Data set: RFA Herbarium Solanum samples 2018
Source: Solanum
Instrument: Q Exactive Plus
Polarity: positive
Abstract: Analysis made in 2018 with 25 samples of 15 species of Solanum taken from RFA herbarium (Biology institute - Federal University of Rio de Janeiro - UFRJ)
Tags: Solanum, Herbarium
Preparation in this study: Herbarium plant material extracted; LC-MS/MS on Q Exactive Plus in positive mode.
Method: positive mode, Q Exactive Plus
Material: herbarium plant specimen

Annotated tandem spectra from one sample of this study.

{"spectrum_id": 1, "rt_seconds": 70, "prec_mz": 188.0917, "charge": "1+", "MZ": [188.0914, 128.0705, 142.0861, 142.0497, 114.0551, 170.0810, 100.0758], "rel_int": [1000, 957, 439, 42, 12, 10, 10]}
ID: C8H14NO4+; most likely C8H13NO4 as [M+H]+. No structure assigned. (p = 0.98).
Possible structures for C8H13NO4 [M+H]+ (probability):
- 1-(2-carboxyethyl)pyrrolidine-2-carboxylic acid, O=C(O)CCN1CCCC1C(=O)O: 0.50
- something else: 0.50

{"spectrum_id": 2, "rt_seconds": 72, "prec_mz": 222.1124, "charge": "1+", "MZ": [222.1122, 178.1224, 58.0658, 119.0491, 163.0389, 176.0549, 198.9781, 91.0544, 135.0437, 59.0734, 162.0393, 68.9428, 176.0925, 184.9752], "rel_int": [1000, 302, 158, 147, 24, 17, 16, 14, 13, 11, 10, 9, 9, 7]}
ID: Assigned ions: 178.1224 C11H16NO+, 163.0389 C9H7O3+, 119.0491 C8H7O+, 58.0658 C3H8N+. Composition C12H16NO3+; not identified further. (p = 1.00).
Possible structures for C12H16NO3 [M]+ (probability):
- C[N+](C)(C)CC(=O)c1ccc(C(=O)O)cc1 (in silico): 0.09
- C[N+](C)(C)C(C(=O)O)C(=O)c1ccccc1 (in silico): 0.07
- something else: 0.84

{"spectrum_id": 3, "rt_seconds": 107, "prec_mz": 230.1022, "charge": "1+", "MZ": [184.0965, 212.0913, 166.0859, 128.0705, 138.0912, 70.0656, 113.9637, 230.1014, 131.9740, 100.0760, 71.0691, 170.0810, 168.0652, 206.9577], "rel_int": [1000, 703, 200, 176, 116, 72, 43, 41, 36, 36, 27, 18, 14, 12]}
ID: C10H16NO5+; most likely C10H15NO5 as [M+H]+. No structure assigned. Class: Carboxylic acids and derivatives. (p = 0.86).
Possible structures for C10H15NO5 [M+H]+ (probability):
- 2-(2-oxopiperidin-1-yl)pentanedioic acid, O=C(O)CCC(C(=O)O)N1CCCCC1=O: 0.44
- CC(C)C(C(=O)O)N1C(=O)CCC1C(=O)O (in silico): 0.08
- something else: 0.48

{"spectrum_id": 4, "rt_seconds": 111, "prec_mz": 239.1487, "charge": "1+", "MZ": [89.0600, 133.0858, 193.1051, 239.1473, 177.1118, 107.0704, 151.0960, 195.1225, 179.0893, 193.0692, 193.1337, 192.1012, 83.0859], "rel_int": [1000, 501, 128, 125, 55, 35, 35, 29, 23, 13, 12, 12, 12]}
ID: Fragments: 177.1118 C8H17O4+, 133.0858 C6H13O3+, 89.0600 C4H9O2+. Composition C10H23O6+; not identified further. (p = 1.00)

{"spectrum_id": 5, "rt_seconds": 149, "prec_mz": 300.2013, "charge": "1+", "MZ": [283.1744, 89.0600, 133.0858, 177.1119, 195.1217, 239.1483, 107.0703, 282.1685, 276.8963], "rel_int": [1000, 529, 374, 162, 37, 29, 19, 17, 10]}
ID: Best structure, with high confidence: Hexaethylene glycol, OCCOCCOCCOCCOCCOCCO (C12H26O7, [M+NH4]+). (p = 0.94).
Possible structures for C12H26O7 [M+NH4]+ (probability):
- Hexaethylene glycol, OCCOCCOCCOCCOCCOCCO: 0.94
- something else: 0.06

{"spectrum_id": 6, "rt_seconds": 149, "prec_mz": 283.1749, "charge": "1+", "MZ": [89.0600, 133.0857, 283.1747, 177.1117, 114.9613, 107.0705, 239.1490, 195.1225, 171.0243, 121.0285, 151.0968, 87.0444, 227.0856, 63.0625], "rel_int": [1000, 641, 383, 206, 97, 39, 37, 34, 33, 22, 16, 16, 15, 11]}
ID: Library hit: Hexaethylene glycol; C12H26O7; [M+H]+; C(CO)OCCOCCOCCOCCOCCO. Isomers are not excluded. May be an in-source fragment of 5.

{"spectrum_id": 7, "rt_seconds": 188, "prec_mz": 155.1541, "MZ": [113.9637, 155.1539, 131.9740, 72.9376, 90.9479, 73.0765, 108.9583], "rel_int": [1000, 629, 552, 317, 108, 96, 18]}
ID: No annotation.

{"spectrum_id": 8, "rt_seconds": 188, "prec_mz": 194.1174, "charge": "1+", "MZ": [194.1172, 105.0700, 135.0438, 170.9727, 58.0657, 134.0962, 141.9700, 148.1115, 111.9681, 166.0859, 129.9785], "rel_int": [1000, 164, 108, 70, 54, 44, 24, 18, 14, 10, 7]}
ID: Fragments: 135.0438 C8H7O2+, 105.0700 C8H9+. C11H16NO2+; most likely C11H15NO2 as [M+H]+. No structure assigned. (p = 0.95)

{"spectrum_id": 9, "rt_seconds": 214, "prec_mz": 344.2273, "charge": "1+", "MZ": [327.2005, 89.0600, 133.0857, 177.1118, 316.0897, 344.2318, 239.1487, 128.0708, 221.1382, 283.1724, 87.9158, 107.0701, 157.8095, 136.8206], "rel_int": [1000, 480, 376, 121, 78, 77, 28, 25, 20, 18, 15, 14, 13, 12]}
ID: Best structure, with high confidence: heptaethylene glycol, OCCOCCOCCOCCOCCOCCOCCO (C14H30O8, [M+NH4]+). Class: Organooxygen compounds. (p = 0.93).
Possible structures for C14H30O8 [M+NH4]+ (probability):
- heptaethylene glycol, OCCOCCOCCOCCOCCOCCOCCO: 0.93
- something else: 0.07

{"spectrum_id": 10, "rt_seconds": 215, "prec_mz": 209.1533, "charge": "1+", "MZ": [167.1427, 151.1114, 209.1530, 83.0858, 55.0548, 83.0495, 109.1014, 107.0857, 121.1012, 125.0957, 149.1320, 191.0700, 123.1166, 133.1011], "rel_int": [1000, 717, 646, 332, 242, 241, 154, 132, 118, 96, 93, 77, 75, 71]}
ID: Main product ions: 167.1427 C11H19O+, 151.1114 C10H15O+, 83.0858 C6H11+. Composition C13H21O2+; not identified further. (p = 1.00)

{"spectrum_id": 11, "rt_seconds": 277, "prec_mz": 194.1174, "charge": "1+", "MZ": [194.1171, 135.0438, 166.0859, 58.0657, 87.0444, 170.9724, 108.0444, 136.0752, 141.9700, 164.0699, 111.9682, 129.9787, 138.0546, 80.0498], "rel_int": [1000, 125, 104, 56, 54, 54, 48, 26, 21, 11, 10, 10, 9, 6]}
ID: Composition C11H16NO2+; not identified further. (p = 0.97)

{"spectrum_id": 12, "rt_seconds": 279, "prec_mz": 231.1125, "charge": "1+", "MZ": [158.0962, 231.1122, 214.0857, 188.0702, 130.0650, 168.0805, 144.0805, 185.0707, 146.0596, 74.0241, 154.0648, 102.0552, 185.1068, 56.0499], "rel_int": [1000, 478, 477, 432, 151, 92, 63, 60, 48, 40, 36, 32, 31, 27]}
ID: Neutral formula C13H14N2O2 ([M+H]+); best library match Tetrahydroharman-3-carboxylic acid, SMILES C1(C(=O)O)Cc2c([nH]c3ccccc23)C(C)N1. No standard was run, so an isomer is possible.

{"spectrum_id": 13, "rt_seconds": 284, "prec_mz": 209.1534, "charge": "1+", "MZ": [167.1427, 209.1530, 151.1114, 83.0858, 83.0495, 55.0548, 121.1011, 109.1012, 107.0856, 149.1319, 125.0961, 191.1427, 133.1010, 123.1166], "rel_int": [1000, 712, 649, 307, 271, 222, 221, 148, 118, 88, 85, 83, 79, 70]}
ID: Fragments: 167.1427 C11H19O+, 151.1114 C10H15O+, 121.1011 C9H13+, 83.0858 C6H11+, 83.0495 C5H7O+, 55.0548 C4H7+. Composition C13H21O2+; not identified further. (p = 1.00)

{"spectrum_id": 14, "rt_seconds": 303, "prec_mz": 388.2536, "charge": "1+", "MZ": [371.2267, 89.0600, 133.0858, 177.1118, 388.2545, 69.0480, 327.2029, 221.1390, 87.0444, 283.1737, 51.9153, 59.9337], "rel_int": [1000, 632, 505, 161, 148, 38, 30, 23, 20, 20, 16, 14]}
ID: Peaks explained: 371.2267 C16H35O9+, 177.1118 C8H17O4+, 133.0858 C6H13O3+, 89.0600 C4H9O2+. Best structure, with high confidence: Octaethylene glycol, OCCOCCOCCOCCOCCOCCOCCOCCO (C16H34O9, [M+NH4]+). (p = 0.92).
Possible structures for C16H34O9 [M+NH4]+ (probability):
- Octaethylene glycol, OCCOCCOCCOCCOCCOCCOCCOCCO: 0.92
- something else: 0.08

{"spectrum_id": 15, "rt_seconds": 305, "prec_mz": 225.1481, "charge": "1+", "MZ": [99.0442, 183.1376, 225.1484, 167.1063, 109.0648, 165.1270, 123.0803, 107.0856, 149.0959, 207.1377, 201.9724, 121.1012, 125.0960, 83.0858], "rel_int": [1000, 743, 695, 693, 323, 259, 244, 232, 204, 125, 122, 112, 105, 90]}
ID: Composition C13H21O3+; not identified further. (p = 1.00)

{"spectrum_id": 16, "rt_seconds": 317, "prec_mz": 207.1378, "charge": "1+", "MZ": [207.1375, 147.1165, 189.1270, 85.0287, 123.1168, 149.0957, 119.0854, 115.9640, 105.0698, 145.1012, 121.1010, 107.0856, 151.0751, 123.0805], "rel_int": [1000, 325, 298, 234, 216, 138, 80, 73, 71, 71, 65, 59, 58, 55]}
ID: Fragment formulas: 189.1270 C13H17O+, 147.1165 C11H15+, 123.1168 C9H15+, 85.0287 C4H5O2+. Composition C13H19O2+; not identified further. (p = 1.00)

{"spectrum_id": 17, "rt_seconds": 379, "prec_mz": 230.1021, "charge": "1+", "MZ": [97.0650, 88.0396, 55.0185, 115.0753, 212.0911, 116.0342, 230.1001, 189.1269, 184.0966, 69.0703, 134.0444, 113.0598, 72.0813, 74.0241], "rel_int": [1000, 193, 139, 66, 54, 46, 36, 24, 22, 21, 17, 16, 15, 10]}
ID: C10H16NO5+; most likely C10H15NO5 as [M+H]+. No structure assigned. Class: Carboxylic acids and derivatives. (p = 0.96).
Possible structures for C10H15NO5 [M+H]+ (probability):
- CCCC=CC(=O)NC(CC(=O)O)C(=O)O (in silico): 0.20
- something else: 0.80

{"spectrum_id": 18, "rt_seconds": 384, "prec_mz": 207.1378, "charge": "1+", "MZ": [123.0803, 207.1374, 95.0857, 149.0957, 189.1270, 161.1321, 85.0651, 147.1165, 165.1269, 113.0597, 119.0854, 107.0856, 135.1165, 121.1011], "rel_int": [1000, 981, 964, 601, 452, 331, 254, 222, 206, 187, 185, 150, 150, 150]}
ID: Assigned ions: 123.0803 C8H11O+, 95.0857 C7H11+. Composition C13H19O2+; not identified further. (p = 1.00)

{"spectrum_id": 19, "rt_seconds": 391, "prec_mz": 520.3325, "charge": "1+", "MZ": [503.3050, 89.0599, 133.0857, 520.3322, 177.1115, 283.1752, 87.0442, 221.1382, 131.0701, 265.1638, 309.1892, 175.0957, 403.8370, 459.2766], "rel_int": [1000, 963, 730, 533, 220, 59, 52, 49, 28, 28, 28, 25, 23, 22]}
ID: Fragment formulas: 503.3050 C22H47O12+, 221.1382 C10H21O5+, 177.1115 C8H17O4+, 133.0857 C6H13O3+, 89.0599 C4H9O2+, 87.0442 C4H7O2+. [M+NH4]+ of C22H46O12. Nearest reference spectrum undecaethylene glycol, OCCOCCOCCOCCOCCOCCOCCOCCOCCOCCOCCO; the fit is partial, so an isomer is as likely.

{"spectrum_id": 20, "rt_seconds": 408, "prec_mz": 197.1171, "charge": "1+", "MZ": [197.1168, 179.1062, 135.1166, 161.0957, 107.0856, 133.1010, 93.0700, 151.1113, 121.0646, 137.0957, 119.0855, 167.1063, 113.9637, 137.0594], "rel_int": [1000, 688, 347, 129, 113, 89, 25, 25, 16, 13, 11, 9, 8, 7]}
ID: Level 2: Loliolide | C11H16O3 | [M+H]+ | CC1(C)CC(O)CC2(C)OC(=O)C=C12 Isomers are not excluded.

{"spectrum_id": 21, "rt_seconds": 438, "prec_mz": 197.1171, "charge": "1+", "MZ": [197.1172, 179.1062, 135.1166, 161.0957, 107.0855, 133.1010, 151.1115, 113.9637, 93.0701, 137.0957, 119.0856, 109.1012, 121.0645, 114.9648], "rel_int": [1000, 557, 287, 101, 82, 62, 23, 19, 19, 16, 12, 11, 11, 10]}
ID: Main product ions: 179.1062 C11H15O2+, 161.0957 C11H13O+, 151.1115 C10H15O+, 135.1166 C10H15+, 133.1010 C10H13+, 107.0855 C8H11+. Loliolide, C11H16O3, [M+H]+, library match (level 2). SMILES CC1(C)CC(O)CC2(C)OC(=O)C=C12 No standard was run, so an isomer is possible.

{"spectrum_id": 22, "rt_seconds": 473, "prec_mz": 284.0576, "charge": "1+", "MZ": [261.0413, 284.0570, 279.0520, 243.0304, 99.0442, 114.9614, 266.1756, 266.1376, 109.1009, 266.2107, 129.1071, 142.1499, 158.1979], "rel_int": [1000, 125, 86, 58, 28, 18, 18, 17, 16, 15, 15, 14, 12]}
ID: No annotation.

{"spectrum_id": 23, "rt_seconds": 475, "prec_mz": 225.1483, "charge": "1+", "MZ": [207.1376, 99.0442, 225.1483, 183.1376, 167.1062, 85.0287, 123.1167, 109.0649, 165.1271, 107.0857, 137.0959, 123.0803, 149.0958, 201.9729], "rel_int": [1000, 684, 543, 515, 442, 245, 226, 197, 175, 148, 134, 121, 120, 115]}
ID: Main product ions: 207.1376 C13H19O2+, 99.0442 C5H7O2+. Composition C13H21O3+; not identified further. (p = 1.00)

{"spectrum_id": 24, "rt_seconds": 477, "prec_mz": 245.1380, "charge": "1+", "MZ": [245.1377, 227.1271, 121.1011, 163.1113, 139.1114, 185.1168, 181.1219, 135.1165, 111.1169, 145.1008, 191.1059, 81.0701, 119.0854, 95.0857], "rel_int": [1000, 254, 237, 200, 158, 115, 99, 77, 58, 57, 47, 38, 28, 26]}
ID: Main product ions: 227.1271 C12H19O4+, 185.1168 C10H17O3+, 181.1219 C11H17O2+, 163.1113 C11H15O+, 139.1114 C9H15O+, 121.1011 C9H13+. C12H21O5+; most likely C12H20O5 as [M+H]+. No structure assigned. (p = 0.93).
Possible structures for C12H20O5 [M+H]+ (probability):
- Pandangolide 1a, CC1CCCCCC(O)C(=O)C(O)CC(=O)O1: 0.09
- 6-[5-(carboxymethyl)oxolan-2-yl]hexanoic acid, O=C(O)CCCCCC1CCC(CC(=O)O)O1: 0.05
- O=C(O)CCCCCCCC1OC(=O)CC1O: 0.03
- something else: 0.83

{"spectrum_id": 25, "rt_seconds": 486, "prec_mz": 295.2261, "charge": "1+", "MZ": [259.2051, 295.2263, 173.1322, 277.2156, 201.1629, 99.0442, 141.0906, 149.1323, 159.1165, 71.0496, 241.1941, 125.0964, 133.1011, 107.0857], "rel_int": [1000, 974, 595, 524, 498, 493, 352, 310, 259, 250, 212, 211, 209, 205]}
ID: Composition C18H31O3+; not identified further. (p = 1.00)

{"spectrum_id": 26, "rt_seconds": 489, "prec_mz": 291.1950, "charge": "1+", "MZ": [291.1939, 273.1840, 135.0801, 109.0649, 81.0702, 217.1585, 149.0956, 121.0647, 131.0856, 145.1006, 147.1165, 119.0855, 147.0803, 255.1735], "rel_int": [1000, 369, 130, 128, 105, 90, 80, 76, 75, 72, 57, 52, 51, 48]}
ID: Fragments: 273.1840 C18H25O2+, 135.0801 C9H11O+, 109.0649 C7H9O+, 81.0702 C6H9+. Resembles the [M+H-2H2O]+ spectrum of FA 18:2;O3 (m/z 293.2111); the precursor differs by -H2. 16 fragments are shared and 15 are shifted. Ion formula C18H27O3+. Treat the relationship as a lead only.

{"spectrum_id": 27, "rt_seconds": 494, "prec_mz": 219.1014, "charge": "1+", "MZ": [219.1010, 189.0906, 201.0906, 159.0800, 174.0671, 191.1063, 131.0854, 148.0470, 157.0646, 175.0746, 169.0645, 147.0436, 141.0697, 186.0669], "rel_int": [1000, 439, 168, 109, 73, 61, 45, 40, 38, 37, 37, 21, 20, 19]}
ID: Composition C13H15O3+; not identified further. (p = 1.00)

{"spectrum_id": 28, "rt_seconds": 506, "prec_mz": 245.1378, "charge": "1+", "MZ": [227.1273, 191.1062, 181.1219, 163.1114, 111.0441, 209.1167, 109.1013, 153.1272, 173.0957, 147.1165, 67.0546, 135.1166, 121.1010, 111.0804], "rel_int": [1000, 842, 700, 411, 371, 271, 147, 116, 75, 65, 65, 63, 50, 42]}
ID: C12H21O5+; most likely C12H20O5 as [M+H]+. No structure assigned. (p = 0.96).
Possible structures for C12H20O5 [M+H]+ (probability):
- 4-Oxododecanedioic acid, O=C(O)CCCCCCCC(=O)CCC(=O)O: 0.18
- something else: 0.82

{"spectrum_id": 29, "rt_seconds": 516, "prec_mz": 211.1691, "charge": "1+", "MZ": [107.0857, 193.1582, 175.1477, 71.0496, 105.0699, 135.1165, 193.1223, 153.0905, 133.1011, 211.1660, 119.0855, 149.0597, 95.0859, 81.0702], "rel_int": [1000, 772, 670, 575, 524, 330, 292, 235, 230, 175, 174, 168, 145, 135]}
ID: C13H23O2+; most likely C13H22O2 as [M+H]+. No structure assigned. (p = 0.91).
Possible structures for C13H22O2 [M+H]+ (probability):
- CC(=O)CCC=C(C)CCC(=O)C(C)C (in silico): 0.09
- C=C1CCC(O)C(C)(C)C1CCC(C)=O: 0.07
- 4-(4-hydroxy-2,6,6-trimethylcyclohexen-1-yl)butan-2-one, CC(=O)CCC1=C(C)CC(O)CC1(C)C: 0.04
- something else: 0.80

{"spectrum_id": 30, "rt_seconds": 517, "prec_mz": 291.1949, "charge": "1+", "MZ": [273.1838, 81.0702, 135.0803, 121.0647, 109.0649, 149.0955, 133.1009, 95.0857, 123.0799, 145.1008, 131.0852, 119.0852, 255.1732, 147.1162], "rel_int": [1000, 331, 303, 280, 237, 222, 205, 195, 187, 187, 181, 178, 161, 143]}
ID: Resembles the [M+H-2H2O]+ spectrum of FA 18:2;O3 (m/z 293.2111); the precursor differs by -H2. 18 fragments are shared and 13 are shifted. Ion formula C18H27O3+. The link is tentative.

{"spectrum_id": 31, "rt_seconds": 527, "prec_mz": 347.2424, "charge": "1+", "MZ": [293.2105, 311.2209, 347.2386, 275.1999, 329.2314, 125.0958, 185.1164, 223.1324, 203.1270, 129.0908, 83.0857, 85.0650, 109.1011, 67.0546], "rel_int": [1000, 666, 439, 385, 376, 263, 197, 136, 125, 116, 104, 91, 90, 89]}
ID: C18H35O6+; most likely C18H34O6 as [M+H]+. No structure assigned. (p = 0.98)

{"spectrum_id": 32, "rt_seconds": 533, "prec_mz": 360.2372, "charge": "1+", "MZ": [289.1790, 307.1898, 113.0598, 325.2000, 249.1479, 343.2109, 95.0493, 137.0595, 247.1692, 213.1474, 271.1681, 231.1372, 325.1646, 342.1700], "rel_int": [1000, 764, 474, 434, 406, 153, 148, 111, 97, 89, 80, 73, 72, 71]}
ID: Composition C18H34NO6+; not identified further. (p = 0.96)

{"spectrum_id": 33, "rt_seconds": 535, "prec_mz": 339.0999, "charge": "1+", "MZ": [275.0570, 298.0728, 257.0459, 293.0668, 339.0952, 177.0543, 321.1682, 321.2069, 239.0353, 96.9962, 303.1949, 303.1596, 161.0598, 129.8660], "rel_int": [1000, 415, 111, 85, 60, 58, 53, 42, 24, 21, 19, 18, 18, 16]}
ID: No annotation.
